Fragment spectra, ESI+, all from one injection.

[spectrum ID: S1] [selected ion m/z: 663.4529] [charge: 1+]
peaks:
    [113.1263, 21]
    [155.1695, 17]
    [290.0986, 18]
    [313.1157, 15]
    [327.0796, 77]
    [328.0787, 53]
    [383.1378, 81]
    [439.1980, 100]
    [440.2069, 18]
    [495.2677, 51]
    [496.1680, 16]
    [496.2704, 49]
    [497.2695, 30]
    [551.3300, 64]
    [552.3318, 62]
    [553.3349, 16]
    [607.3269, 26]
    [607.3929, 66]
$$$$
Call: Composition C42H64O4P+; not identified further. Likely class: Organic phosphoric acids and derivatives. (p = 0.99). RT 8.9 min.
Peak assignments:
- m/z 607.3929 C38H56O4P+ (loss of C4H8)
- m/z 551.3300 C34H48O4P+
- m/z 495.2677 C30H40O4P+
- m/z 439.1980 C26H32O4P+
- m/z 383.1378 C22H24O4P+

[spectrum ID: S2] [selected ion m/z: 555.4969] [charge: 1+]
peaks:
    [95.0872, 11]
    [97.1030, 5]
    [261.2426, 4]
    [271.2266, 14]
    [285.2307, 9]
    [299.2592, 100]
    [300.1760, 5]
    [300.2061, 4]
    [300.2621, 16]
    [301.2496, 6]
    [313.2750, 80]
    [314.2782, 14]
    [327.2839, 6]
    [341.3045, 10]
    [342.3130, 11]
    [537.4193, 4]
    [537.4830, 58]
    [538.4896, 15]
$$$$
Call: Composition C34H67O5+; not identified further. Likely class: Glycerolipids. (p = 1.00). RT 9.1 min.
Peak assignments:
- m/z 537.4830 C34H65O4+ (loss of H2O)
- m/z 341.3045 C21H41O3+
- m/z 313.2750 C19H37O3+
- m/z 301.2496 C21H33O+
- m/z 299.2592 C18H35O3+
- m/z 271.2266 C16H31O3+
- m/z 95.0872 C7H11+

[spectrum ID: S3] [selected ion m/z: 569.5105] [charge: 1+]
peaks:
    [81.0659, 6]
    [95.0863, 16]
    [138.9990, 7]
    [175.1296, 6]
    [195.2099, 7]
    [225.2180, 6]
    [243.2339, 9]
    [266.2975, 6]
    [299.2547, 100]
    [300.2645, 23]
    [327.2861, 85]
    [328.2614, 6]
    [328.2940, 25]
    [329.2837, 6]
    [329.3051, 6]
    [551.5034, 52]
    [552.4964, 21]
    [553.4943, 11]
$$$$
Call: Composition C35H69O5+; not identified further. Likely class: Glycerolipids. (p = 1.00). RT 9.3 min.
Peak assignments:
- m/z 551.5034 C35H67O4+ (loss of H2O)
- m/z 329.3051 C20H41O3+
- m/z 327.2861 C20H39O3+
- m/z 299.2547 C18H35O3+
- m/z 243.2339 C15H31O2+
- m/z 195.2099 C14H27+
- m/z 95.0863 C7H11+

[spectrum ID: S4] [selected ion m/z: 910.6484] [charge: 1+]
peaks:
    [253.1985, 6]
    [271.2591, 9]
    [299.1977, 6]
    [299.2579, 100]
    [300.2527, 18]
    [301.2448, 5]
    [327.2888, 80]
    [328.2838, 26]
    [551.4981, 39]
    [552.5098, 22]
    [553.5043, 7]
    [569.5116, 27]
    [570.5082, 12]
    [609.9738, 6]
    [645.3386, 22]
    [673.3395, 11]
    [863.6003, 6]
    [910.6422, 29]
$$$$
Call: The ion is best explained as C47H92NO15+. RT 9.3 min.
Peak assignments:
- m/z 910.6422 precursor
- m/z 863.6003 C46H87O14+ (loss of CH5NO)
- m/z 570.5082 C34H68NO5+
- m/z 569.5116 C35H69O5+
- m/z 551.4981 C35H67O4+
- m/z 328.2838 C19H38NO3+
- m/z 327.2888 C20H39O3+
- m/z 300.2527 C17H34NO3+
- m/z 299.2579 C18H35O3+
- m/z 299.1977 C20H27O2+

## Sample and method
Species: Staphylococcus epidermidis
MS platform: maXis
Study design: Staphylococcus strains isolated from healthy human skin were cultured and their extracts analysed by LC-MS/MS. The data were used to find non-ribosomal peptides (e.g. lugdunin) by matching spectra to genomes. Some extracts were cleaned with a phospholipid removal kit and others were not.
Medium: Tryptic Soy Broth
Extract: methanol
Setting: healthy human skin isolate
Material: bacterial culture supernatant extract
Study: Staphylococcus healthy skin isolates
Accession: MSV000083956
